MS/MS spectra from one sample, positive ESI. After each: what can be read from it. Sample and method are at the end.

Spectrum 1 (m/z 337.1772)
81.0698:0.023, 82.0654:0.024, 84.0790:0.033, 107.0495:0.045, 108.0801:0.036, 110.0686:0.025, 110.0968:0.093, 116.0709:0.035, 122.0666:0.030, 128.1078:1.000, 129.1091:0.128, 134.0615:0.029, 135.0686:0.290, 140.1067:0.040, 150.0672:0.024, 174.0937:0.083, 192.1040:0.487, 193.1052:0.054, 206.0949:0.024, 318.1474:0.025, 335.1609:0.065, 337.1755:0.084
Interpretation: Likely formula C17H24N2O5 ([M+H]+, ion C17H25N2O5+). Likely class: Carboxylic acids and derivatives. (p = 0.92). Retention 2.6 min.
Fragment ions: 107.0495 C7H7O+; 110.0968 C7H12N+; 128.1078 C7H14NO+; 135.0686 C8H9NO+•; 140.1067 C8H14NO+; 337.1755 precursor

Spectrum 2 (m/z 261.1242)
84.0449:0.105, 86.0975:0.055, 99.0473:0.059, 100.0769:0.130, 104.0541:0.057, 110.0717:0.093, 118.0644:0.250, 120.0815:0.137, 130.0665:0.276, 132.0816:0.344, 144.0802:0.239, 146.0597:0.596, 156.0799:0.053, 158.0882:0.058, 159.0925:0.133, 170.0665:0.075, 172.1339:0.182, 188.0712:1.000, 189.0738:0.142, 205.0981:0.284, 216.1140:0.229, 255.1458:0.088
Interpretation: The ion is C14H17N2O3+. Likely class: Carboxylic acids and derivatives. (p = 1.00). Retention 2.7 min.
Fragment ions: 84.0449 C4H6NO+; 86.0975 C5H12N+; 100.0769 C5H10NO+; 120.0815 C8H10N+; 130.0665 C9H8N+; 132.0816 C9H10N+; 146.0597 C9H8NO+; 159.0925 C10H11N2+; 188.0712 C11H10NO2+ (C3H7NO lost); 205.0981 C11H13N2O2+ (C3H4O lost)

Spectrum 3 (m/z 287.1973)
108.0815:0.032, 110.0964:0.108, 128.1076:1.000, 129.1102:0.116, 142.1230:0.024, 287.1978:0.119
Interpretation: Likely formula C14H26N2O4 ([M+H]+, ion C14H27N2O4+). Likely class: Carboxylic acids and derivatives. (p = 0.99). Retention 2.8 min.
Fragment ions: 110.0964 C7H12N+; 128.1076 C7H14NO+; 287.1978 precursor

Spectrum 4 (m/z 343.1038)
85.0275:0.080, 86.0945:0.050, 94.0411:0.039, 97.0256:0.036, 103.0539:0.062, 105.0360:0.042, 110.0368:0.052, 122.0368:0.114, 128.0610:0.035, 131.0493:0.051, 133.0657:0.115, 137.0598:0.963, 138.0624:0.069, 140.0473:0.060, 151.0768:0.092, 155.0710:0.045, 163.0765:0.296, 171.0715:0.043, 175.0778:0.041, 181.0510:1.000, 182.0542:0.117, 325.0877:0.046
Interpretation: The ion is C15H19O9+. (p = 0.97). Retention 2.9 min.
Fragment ions: 103.0539 C8H7+; 122.0368 C7H6O2+•; 131.0493 C9H7O+; 133.0657 C9H9O+; 137.0598 C8H9O2+; 151.0768 C9H11O2+; 155.0710 C8H11O3+; 163.0765 C10H11O2+; 181.0510 C9H9O4+
Chance of each structure for C15H20O10 [M+H-H2O]+: COc1cc(C(=O)OCC2OC(O)C(O)C(O)C2O)cc(OC)c1O 30%; Benzoic acid + 1O, 2MeO, O-Hex, COc1cc(C(=O)OC2OC(CO)C(O)C(O)C2O)cc(OC)c1O 6%; something else 64%

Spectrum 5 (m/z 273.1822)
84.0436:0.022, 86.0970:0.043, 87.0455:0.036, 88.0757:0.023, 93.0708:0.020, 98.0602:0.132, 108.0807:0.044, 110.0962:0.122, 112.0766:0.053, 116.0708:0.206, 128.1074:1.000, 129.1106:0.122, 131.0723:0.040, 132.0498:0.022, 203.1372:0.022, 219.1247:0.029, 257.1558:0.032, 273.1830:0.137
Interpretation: Likely formula C13H24N2O4 ([M+H]+, ion C13H25N2O4+). (p = 0.93). Retention 2.6 min.
Fragment ions: 86.0970 C5H12N+; 98.0602 C5H8NO+; 108.0807 C7H10N+; 110.0962 C7H12N+; 112.0766 C6H10NO+; 116.0708 C5H10NO2+; 128.1074 C7H14NO+; 273.1830 precursor
Chance of each structure for C13H24N2O4 [M+H]+: CC1CN(CC(=O)NC(C(=O)O)C(C)C)CC(C)O1 15%; something else 85%

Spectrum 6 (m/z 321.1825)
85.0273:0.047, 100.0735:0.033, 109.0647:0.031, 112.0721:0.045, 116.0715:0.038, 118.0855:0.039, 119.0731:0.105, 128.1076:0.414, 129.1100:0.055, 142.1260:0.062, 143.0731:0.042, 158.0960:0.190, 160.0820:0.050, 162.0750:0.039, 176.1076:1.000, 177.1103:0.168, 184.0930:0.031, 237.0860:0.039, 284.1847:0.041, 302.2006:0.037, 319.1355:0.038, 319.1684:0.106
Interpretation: No annotation. Retention 2.8 min.

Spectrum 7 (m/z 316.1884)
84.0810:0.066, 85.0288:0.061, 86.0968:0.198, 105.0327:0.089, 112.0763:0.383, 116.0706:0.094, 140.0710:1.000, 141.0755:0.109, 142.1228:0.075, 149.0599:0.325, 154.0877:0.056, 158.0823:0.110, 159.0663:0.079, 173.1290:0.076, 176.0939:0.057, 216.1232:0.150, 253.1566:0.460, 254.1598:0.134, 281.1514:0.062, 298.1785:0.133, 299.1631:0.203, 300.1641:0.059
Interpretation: Tentative composition C14H26N3O5+. (p = 0.81). Retention 2.7 min.
Fragment ions: 84.0810 C5H10N+; 85.0288 C4H5O2+; 86.0968 C5H12N+; 112.0763 C6H10NO+; 116.0706 C5H10NO2+; 140.0710 C7H10NO2+; 142.1228 C8H16NO+; 149.0599 C9H9O2+; 154.0877 C8H12NO2+; 158.0823 C7H12NO3+; 159.0663 C7H11O4+; 173.1290 C8H17N2O2+; 216.1232 C10H18NO4+; 253.1566 C13H21N2O3+ (CH5NO2 lost); 281.1514 C14H21N2O4+ (H2O + NH3 lost); 298.1785 C14H24N3O4+ (H2O lost); 299.1631 C14H23N2O5+ (NH3 lost)

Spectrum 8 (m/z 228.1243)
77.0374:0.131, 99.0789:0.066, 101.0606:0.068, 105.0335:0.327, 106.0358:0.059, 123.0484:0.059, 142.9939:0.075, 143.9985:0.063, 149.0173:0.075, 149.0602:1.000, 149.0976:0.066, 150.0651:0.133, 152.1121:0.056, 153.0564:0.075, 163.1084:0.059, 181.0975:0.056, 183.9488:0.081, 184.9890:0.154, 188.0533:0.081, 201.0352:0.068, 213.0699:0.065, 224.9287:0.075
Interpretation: The ion is C11H18NO4+. (p = 0.91). Retention 2.0 min.
Fragment ions: 101.0606 C5H9O2+; 105.0335 C7H5O+; 149.0602 C9H9O2+ (C2H9NO2 lost); 149.0976 C10H13O+ (CH5NO3 lost)

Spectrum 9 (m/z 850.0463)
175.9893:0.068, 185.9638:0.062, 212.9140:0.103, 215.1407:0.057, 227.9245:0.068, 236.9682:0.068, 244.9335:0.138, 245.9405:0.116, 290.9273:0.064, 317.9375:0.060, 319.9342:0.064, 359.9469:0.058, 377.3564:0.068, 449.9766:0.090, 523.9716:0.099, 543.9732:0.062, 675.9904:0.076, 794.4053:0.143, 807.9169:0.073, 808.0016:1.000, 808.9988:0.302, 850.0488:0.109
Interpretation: Not annotated. Retention 1.5 min.

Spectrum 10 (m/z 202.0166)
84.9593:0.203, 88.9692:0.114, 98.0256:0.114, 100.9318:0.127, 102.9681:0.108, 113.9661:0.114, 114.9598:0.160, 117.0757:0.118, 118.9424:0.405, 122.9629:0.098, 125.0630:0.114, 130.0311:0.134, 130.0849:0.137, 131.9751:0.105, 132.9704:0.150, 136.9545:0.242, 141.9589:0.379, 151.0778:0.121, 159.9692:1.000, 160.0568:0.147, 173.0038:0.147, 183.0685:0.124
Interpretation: Not annotated. Retention 1.6 min.

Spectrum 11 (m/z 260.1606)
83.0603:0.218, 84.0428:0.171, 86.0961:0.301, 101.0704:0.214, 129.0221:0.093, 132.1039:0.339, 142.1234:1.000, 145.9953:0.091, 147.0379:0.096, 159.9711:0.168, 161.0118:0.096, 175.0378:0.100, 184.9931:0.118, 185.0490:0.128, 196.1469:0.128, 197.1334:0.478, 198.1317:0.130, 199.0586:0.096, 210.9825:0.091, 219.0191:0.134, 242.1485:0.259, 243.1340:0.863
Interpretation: The ion is C11H22N3O4+. Likely class: Carboxylic acids and derivatives. (p = 0.97). Retention 1.3 min.
Fragment ions: 83.0603 C4H7N2+; 86.0961 C5H12N+; 101.0704 C4H9N2O+; 142.1234 C8H16NO+; 243.1340 C11H19N2O4+ (NH3 lost)
Chance of each structure: Pyroglutamylleucine, CC(C)CC(NC(=O)C1CCC(=O)N1)C(=O)O as [M+NH4]+ 9%; CC(C)CC(NC(=O)CCC(N)C(N)=O)C(=O)O as [M+H]+ (in silico) 4%; something else 87%

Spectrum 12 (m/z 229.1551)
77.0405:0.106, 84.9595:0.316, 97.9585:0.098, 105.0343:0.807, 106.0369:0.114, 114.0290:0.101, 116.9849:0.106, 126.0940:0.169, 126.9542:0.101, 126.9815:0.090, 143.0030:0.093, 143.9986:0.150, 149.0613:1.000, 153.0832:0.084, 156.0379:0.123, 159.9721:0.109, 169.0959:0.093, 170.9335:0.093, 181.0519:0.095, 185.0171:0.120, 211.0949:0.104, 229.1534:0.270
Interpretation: Not annotated. Retention 2.2 min.

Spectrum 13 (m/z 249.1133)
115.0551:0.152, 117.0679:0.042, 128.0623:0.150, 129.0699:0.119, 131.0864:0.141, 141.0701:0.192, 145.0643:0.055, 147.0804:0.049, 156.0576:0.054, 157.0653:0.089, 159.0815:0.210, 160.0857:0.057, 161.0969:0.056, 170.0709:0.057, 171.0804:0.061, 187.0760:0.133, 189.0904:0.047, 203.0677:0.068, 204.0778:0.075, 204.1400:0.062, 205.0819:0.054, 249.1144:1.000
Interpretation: The ion is C14H17O4+. (p = 1.00). Retention 2.8 min.
Fragment ions: 115.0551 C9H7+; 128.0623 C10H8+•; 129.0699 C10H9+; 131.0864 C10H11+; 141.0701 C11H9+; 147.0804 C10H11O+; 156.0576 C11H8O+•; 157.0653 C11H9O+ (C3H8O3 lost); 159.0815 C11H11O+ (C3H6O3 lost); 161.0969 C11H13O+ (C3H4O3 lost); 171.0804 C12H11O+ (C2H6O3 lost); 187.0760 C12H11O2+ (C2H6O2 lost); 204.0778 C12H12O3+•; 249.1144 precursor

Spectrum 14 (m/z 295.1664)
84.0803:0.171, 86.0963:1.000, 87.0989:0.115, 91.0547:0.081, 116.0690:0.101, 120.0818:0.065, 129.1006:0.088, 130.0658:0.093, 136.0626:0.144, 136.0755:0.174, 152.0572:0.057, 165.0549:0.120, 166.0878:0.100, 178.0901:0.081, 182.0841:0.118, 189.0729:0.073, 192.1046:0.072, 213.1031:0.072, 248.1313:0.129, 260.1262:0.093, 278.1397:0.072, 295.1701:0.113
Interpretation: Likely formula C15H22N2O4 ([M+H]+, ion C15H23N2O4+). Likely class: Carboxylic acids and derivatives. (p = 0.93). Retention 2.7 min.
Fragment ions: 84.0803 C5H10N+; 86.0963 C5H12N+; 91.0547 C7H7+; 120.0818 C8H10N+; 130.0658 C9H8N+; 136.0626 C7H8N2O+•; 136.0755 C8H10NO+; 165.0549 C9H9O3+; 166.0878 C9H12NO2+; 182.0841 C12H10N2+•; 213.1031 C13H13N2O+ (C2H10O3 lost); 278.1397 C15H20NO4+ (NH3 lost)
Chance of each structure for C15H22N2O4 [M+H]+: H-Leu-Tyr-OH, CC(C)CC(N)C(=O)NC(Cc1ccc(O)cc1)C(=O)O 35%; Ile-Tyr, CCC(C)C(N)C(=O)NC(Cc1ccc(O)cc1)C(=O)O 10%; something else 55%

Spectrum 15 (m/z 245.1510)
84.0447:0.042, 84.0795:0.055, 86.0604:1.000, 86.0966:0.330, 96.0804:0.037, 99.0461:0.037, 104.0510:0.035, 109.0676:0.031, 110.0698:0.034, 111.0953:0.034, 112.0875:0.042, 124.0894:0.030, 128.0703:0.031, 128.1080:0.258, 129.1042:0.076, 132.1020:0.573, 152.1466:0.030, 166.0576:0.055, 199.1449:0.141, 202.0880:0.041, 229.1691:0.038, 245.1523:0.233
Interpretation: Likely formula C11H20N2O4 ([M+H]+, ion C11H21N2O4+). (p = 0.93). Retention 2.6 min.
Fragment ions: 84.0447 C4H6NO+; 86.0604 C4H8NO+; 86.0966 C5H12N+; 128.1080 C7H14NO+; 132.1020 C6H14NO2+; 199.1449 C10H19N2O2+ (CH2O2 lost); 245.1523 precursor
Chance of each structure for C11H20N2O4 [M+H]+: hydroxyprolyl-l-leucine, CC(C)CC(NC(=O)C1CC(O)CN1)C(=O)O 21%; Hydroxyprolyl-Isoleucine, CCC(C)C(NC(=O)C1CC(O)CN1)C(=O)O 20%; something else 59%

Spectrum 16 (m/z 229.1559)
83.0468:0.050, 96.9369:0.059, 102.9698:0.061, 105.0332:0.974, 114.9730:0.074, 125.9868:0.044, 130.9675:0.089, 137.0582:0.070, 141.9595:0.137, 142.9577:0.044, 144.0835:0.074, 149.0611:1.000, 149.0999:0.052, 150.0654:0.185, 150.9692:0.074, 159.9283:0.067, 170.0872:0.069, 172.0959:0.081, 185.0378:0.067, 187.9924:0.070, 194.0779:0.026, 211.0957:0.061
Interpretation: Unknown. Retention 2.1 min.

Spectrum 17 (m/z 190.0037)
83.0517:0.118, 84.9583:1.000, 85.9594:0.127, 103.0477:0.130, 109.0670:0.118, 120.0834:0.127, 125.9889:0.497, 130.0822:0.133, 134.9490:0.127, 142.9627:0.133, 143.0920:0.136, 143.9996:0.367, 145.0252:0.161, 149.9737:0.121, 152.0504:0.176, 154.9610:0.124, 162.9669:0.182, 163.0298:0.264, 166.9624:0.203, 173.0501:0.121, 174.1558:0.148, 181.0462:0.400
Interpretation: Not annotated. Retention 2.1 min.

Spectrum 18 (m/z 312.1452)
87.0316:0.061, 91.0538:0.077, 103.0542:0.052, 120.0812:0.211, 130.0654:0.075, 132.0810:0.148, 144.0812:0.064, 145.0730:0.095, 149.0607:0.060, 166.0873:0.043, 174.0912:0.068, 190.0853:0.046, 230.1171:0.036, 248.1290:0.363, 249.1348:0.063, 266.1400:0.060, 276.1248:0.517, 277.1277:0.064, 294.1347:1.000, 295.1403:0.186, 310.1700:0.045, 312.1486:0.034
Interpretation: Likely formula C15H21NO6 ([M+H]+, ion C15H22NO6+). (p = 0.99). Retention 2.6 min.
Fragment ions: 91.0538 C7H7+; 103.0542 C8H7+; 120.0812 C8H10N+; 130.0654 C9H8N+; 132.0810 C9H10N+; 144.0812 C10H10N+; 149.0607 C9H9O2+; 166.0873 C9H12NO2+; 174.0912 C11H12NO+; 248.1290 C14H18NO3+ (CH2O2 + H2O lost); 266.1400 C14H20NO4+ (CH2O2 lost); 276.1248 C15H18NO4+ (2 H2O lost); 294.1347 C15H20NO5+ (H2O lost); 312.1486 precursor
Chance of each structure for C15H21NO6 [M+H]+: CC1OC(O)(CNC(Cc2ccccc2)C(=O)O)C(O)C1O (in silico) 13%; something else 87%

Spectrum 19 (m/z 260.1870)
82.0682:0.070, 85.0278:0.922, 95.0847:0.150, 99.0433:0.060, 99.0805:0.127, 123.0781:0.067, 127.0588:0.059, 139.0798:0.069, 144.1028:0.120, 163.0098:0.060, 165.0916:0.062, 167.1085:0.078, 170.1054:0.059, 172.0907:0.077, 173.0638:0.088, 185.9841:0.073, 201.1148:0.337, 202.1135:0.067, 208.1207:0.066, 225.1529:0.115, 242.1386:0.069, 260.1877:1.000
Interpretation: The ion is C13H26NO4+. (p = 0.97). Retention 2.9 min.
Fragment ions: 85.0278 C4H5O2+; 99.0805 C6H11O+; 144.1028 C7H14NO2+; 165.0916 C10H13O2+ (C3H13NO2 lost); 260.1877 precursor

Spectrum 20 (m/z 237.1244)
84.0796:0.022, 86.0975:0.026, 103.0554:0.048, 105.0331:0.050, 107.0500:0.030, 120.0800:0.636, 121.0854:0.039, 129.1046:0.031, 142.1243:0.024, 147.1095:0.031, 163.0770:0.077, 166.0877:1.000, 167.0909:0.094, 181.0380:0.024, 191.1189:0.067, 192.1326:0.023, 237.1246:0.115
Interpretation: Likely formula C12H16N2O3 ([M+H]+, ion C12H17N2O3+). (p = 0.95). Retention 2.5 min.
Fragment ions: 103.0554 C8H7+; 105.0331 C7H5O+; 163.0770 C10H11O2+ (C2H6N2O lost); 166.0877 C9H12NO2+ (C3H5NO lost); 191.1189 C11H15N2O+ (CH2O2 lost); 237.1246 precursor
Chance of each structure for C12H16N2O3 [M+H]+: Ala-phe, CC(N)C(=O)NC(Cc1ccccc1)C(=O)O 29%; something else 71%

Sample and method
Organism or sample type: Homo sapiens
Acquired on: maXis
Preparation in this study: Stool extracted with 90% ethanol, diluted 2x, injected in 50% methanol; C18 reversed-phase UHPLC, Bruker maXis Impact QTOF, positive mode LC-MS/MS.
Treatment: antibiotic use: Never
Extract: 90% ethanol
Material: stool
Clinical group: rotavirus vaccine responder
Cesarean delivery: No
Dataset: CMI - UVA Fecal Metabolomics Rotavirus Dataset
